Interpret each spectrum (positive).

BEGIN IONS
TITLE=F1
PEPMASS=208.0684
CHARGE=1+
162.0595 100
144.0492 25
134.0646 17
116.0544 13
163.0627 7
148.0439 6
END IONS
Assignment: Formula only (level 4): C7H8F3N3O, [M+H]+. RT = 170 s

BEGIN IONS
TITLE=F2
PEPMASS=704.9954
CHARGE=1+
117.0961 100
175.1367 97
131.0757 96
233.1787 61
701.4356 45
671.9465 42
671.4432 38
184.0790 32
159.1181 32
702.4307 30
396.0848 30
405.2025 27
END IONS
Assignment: Level 4: C19H22BrF3N4O14 | [M+K]+. RT = 488 s

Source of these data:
Sample origin: Mus musculus
Instrument: impact
This injection: material: feces; method: LC-MS C18 positive ESI, maXis Impact; latitude and longitude as deposited: 32.84 N, 117.26 W; health: Chagas disease (infected); treatment: Trypanosoma cruzi infection (CL+Luc); time: day 49 post-infection; infection phase: post; extract: 50% methanol
Keywords: Chagas, fecal, Trypanosoma cruzi
Repository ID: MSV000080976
